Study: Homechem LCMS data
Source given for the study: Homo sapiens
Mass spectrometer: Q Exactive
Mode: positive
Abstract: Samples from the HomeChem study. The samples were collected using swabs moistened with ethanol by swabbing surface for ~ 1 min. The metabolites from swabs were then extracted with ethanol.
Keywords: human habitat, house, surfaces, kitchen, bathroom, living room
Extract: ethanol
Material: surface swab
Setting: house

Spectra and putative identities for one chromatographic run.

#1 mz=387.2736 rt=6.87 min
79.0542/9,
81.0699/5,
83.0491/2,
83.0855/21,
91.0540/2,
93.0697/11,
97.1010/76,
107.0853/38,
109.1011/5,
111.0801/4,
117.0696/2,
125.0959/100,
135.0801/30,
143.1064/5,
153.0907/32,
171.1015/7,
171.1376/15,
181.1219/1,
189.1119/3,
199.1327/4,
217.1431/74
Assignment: Peaks explained: 217.1431 C11H21O4+, 153.0907 C9H13O2+, 107.0853 C8H11+, 97.1010 C7H13+. C21H39O6+; most likely C21H38O6 as [M+H]+. No structure assigned. Likely class: Fatty Acyls.
Ranked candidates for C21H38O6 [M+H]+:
CCOC(=O)CCCCCCCOC(=O)CCCCCCCC(=O)OCC (in silico) 0.15
other 0.85

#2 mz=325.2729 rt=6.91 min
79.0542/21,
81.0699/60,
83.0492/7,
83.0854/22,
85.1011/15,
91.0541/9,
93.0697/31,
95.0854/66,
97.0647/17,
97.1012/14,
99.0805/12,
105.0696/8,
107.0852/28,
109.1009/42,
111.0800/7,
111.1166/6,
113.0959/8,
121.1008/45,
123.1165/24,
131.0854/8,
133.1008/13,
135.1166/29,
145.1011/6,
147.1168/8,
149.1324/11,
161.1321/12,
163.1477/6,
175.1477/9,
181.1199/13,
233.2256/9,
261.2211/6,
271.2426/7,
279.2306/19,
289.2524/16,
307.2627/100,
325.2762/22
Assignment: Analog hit: FA 20:2 | [M+H]+ | delta +15.9949 | +O. Ion C20H37O3+, neutral C20H36O3. Probably an extra oxygen (hydroxylated or oxidized form); the site is not known. The formula is firmer than the structure.

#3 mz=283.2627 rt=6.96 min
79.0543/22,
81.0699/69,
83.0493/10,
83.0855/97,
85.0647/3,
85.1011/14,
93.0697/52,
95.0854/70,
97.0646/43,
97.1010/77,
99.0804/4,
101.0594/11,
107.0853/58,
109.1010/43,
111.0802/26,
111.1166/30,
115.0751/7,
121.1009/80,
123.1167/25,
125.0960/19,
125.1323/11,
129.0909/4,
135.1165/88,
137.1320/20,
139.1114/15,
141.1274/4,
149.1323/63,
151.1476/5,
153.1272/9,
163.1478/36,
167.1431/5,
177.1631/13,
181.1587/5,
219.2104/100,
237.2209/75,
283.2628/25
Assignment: Level 3: C18H34O2 | [M+H]+ | FA 18:1 or isomer. The chain is known only by its carbons and double bonds. Class: fatty acid.

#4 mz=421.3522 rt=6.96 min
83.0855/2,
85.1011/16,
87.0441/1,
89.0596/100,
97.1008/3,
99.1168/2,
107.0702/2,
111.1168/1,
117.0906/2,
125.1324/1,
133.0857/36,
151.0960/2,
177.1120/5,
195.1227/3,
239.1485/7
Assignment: Level 3: related to the [M+H]+ ion of Laureth-5, CCCCCCCCCCCCOCCOCCOCCOCCOCCO, with +CH2 (+14.0157 Da). So [M+H]+ of C23H48O6. Most simply one more CH2 (methylated form or homolog), position undetermined. The link is tentative.

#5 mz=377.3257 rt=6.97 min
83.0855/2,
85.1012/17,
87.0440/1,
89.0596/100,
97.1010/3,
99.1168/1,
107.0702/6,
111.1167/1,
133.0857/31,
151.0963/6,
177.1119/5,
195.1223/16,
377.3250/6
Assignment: Composition C21H45O5+; not identified further. Likely class: Organooxygen compounds.

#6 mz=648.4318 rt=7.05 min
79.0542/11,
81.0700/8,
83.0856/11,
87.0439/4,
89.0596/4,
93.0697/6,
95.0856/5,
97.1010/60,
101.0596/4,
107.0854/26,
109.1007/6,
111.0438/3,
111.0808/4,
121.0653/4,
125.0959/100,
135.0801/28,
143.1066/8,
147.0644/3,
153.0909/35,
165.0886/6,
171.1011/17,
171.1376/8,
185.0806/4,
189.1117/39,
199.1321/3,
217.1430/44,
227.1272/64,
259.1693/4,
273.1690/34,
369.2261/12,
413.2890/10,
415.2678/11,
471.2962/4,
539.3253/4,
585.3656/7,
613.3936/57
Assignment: Fragments: 227.1272 C12H19O4+, 97.1010 C7H13+. C33H62NO11+; most likely C33H58O11 as [M+NH4]+. No structure assigned.

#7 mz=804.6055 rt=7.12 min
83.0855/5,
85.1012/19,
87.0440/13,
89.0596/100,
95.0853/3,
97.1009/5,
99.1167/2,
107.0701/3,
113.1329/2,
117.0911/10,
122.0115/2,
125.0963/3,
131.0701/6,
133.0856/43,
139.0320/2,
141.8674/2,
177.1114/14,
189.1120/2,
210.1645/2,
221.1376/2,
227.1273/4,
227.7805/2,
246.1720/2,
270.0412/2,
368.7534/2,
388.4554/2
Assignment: Peaks explained: 177.1114 C8H17O4+, 133.0856 C6H13O3+, 117.0911 C6H13O2+, 89.0596 C4H9O2+, 87.0440 C4H7O2+, 85.1012 C6H13+. C40H86NO14+; most likely C40H82O14 as [M+NH4]+. No structure assigned. Likely class: Organooxygen compounds.
Ranked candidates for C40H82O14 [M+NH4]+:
CCCCCCCCCCCCCCOCCOCCOCCOCCOCCOCCOCCOCCOCCOCCOCCOCCOCCO 0.49
other 0.51

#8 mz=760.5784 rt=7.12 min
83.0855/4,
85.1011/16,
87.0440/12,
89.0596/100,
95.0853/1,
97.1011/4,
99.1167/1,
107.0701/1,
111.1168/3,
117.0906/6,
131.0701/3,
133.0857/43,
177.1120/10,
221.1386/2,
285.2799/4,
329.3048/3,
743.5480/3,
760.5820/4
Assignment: Main product ions: 133.0857 C6H13O3+, 89.0596 C4H9O2+, 85.1011 C6H13+. C38H82NO13+; most likely C38H78O13 as [M+NH4]+. No structure assigned. Likely class: Organooxygen compounds.
Ranked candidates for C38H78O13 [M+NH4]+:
CCCCCCCCCCCCCCOCCOCCOCCOCCOCCOCCOCCOCCOCCOCCOCCOCCO 0.30
other 0.70

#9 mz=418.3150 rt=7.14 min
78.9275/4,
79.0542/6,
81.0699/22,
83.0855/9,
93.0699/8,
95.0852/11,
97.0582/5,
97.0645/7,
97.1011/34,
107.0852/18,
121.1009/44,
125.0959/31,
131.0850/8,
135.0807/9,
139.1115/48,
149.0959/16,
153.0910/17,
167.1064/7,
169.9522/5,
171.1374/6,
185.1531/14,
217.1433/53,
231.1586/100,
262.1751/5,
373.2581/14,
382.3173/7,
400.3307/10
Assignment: C22H44NO6+; most likely C22H40O6 as [M+NH4]+. No structure assigned. Likely class: Fatty Acyls.

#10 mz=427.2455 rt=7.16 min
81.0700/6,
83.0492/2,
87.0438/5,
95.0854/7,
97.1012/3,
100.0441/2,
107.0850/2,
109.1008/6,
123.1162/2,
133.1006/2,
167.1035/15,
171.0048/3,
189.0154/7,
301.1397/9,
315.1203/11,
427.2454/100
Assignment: C24H36NaO5+; most likely C24H36O5 as [M+Na]+. No structure assigned.
Ranked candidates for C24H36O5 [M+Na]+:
CCCCC(CC)COC(=O)c1ccccc1C(=O)OCC(CC)CCC(C)=O (in silico) 0.08
2-O-octanoyl 1-O-octyl benzene-1,2-dicarboxylate, CCCCCCCCOC(=O)c1ccccc1C(=O)OC(=O)CCCCCCC 0.05
other 0.87

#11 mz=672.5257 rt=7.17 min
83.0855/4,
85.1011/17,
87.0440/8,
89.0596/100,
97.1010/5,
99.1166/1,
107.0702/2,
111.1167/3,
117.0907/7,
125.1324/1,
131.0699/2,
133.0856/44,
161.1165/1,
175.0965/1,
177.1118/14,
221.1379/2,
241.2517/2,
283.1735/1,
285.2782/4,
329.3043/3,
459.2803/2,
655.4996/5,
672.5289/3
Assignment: C34H74NO11+; most likely C34H70O11 as [M+NH4]+. No structure assigned.
Ranked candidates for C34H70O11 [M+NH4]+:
CCCCCCCCCCCCCCOCCOCCOCCOCCOCCOCCOCCOCCOCCOCCO 0.50
other 0.50

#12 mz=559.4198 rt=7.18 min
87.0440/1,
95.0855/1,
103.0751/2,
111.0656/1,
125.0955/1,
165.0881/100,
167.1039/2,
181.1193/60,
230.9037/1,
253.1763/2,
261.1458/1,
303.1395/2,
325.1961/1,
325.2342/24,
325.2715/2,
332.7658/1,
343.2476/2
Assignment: Unassigned.

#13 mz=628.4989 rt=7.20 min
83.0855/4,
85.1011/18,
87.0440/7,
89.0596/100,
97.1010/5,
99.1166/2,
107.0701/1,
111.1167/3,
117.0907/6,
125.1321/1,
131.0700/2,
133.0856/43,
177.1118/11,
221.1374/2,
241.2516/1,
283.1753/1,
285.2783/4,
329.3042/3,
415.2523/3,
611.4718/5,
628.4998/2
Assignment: Peaks explained: 133.0856 C6H13O3+, 89.0596 C4H9O2+. Level 3: related to the [M+NH4]+ ion of Polidocanol, CCCCCCCCCCCCOCCOCCOCCOCCOCCOCCOCCOCCOCCO, with +C2H4 (+28.0313 Da). So [M+NH4]+ of C32H66O10. Suggests C2H4 more (chain two carbons longer, or two methyls). The link is tentative.

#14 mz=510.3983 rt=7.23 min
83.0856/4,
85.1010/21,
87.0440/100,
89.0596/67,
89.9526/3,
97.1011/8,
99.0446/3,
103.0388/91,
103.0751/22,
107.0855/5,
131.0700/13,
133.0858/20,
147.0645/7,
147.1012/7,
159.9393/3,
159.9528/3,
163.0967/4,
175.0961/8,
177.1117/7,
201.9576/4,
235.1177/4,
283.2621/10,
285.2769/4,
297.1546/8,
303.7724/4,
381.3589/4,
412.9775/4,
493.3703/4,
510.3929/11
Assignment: C26H56NO8+; most likely C26H52O8 as [M+NH4]+. No structure assigned.
Ranked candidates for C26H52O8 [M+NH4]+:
CCCCCCCCCCCCCCOCCOCCOCCOCCOCCOCC(=O)O 0.13
other 0.87

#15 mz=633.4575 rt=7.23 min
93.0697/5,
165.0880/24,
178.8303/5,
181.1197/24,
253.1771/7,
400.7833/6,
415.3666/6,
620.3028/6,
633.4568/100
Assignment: Unknown.

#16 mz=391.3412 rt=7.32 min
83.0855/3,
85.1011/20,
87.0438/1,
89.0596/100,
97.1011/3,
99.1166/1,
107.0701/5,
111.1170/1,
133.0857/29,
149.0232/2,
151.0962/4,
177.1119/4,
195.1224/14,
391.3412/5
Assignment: Composition C22H47O5+; not identified further. Likely class: Organooxygen compounds.

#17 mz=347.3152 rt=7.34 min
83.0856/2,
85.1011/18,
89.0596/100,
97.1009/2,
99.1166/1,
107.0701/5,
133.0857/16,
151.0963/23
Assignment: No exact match. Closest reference: Triethylene Glycol Monododecyl Ether, CCCCCCCCCCCCOCCOCCOCCO ([M+H]+ 319.2843), shifted by +28.0313 (+C2H4). Formula C20H42O4, [M+H]+. Suggests C2H4 more (chain two carbons longer, or two methyls). Treat the relationship as a lead only.

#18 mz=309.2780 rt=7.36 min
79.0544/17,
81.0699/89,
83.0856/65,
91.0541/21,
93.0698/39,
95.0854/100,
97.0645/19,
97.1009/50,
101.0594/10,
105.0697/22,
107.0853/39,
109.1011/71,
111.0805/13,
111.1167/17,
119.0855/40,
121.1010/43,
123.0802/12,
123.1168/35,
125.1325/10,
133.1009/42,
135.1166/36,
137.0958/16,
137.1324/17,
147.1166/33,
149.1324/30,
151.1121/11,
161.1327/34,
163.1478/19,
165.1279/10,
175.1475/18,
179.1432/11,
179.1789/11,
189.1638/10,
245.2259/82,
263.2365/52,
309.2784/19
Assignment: Main product ions: 263.2365 C18H31O+, 245.2259 C18H29+, 109.1011 C8H13+, 95.0854 C7H11+, 83.0856 C6H11+, 81.0699 C6H9+. Composition C20H37O2+; not identified further. Likely class: Fatty Acyls.
